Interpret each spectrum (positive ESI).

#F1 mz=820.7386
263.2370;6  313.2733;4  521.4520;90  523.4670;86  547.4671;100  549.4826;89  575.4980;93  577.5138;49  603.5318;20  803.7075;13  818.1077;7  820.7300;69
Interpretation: [M+NH4]+ of TG 48:2, C51H94O6 (rule-based lipid annotation). It comes off at 10.2 min.

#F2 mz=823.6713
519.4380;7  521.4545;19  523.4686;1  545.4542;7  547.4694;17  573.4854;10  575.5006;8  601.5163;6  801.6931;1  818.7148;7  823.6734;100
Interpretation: No annotation. It comes off at 9.9 min.

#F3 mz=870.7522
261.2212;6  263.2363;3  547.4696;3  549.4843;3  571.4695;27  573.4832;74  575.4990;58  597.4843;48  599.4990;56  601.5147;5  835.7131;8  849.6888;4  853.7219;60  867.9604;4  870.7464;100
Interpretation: Peaks explained: 853.7219 C55H97O6+, 599.4990 C39H67O4+, 597.4843 C39H65O4+, 571.4695 C37H63O4+. [M+NH4]+ of TG 52:5, C55H96O6 (rule-based lipid annotation). It comes off at 10.0 min.

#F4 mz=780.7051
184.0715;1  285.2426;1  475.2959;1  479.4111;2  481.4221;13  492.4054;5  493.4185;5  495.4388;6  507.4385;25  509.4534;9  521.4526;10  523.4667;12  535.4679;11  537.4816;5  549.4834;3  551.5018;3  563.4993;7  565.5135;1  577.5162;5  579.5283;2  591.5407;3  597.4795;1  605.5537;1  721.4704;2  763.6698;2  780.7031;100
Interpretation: [M+NH4]+ of TG 45:1, C48H90O6 (rule-based lipid annotation). It comes off at 10.0 min.

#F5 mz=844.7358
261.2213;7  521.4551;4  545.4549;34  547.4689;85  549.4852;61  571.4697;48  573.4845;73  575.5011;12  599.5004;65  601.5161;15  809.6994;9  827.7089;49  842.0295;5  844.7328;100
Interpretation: Lipid: TG 50:4 (C53H94O6, [M+NH4]+). It comes off at 10.0 min.

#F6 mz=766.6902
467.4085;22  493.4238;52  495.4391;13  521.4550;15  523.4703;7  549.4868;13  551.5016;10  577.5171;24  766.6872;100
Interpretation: Peaks explained: 577.5171 C37H69O4+, 549.4868 C35H65O4+, 521.4550 C33H61O4+, 495.4391 C31H59O4+, 493.4238 C31H57O4+, 467.4085 C29H55O4+. triacylglycerol; TG 44:1; C47H88O6; [M+NH4]+. It comes off at 9.9 min.

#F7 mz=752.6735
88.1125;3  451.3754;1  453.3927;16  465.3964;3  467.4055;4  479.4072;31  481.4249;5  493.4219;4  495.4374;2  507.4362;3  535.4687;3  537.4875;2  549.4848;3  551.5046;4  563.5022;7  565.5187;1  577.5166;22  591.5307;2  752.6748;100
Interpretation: Lipid: TG 43:1 (C46H86O6, [M+NH4]+). It comes off at 9.7 min.

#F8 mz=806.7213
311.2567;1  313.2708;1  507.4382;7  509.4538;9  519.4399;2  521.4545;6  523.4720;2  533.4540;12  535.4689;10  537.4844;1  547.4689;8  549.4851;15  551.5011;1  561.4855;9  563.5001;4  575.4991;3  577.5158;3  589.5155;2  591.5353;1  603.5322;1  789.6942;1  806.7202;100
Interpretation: Main product ions: 561.4855 C36H65O4+, 549.4851 C35H65O4+, 535.4689 C34H63O4+, 533.4540 C34H61O4+. triacylglycerol; TG 47:2; C50H92O6; [M+NH4]+. It comes off at 10.1 min.

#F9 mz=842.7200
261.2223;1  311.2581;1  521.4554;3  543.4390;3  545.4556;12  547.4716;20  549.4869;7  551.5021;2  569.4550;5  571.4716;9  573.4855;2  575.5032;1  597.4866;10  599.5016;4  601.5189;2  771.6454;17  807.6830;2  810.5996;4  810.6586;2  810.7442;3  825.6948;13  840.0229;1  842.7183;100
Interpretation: [M+NH4]+ of TG 50:5, C53H92O6 (rule-based lipid annotation). It comes off at 9.8 min.

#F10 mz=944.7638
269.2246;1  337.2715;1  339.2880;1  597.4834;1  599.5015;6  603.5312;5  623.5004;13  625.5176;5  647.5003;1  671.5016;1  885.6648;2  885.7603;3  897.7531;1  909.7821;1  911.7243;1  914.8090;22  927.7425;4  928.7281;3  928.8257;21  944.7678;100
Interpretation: Main product ions: 623.5004 C41H67O4+, 599.5015 C39H67O4+. [M+NH4]+ of TG 58:10, C61H98O6 (rule-based lipid annotation). It comes off at 10.1 min.

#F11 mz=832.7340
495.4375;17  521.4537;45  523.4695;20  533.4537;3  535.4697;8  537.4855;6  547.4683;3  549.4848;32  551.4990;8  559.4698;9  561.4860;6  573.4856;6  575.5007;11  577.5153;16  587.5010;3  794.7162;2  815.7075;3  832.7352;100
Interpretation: triacylglycerol; TG 49:3; C52H94O6; [M+NH4]+. It comes off at 10.1 min.

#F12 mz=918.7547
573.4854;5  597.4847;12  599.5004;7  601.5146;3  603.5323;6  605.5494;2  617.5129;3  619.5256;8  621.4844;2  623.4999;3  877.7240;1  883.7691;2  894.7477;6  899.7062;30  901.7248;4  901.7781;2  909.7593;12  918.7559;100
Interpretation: Lipid: TG 56:9 (C59H96O6, [M+NH4]+). It comes off at 9.9 min.

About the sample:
Sample origin: Homo sapiens
Sample: material: plasma
Dataset: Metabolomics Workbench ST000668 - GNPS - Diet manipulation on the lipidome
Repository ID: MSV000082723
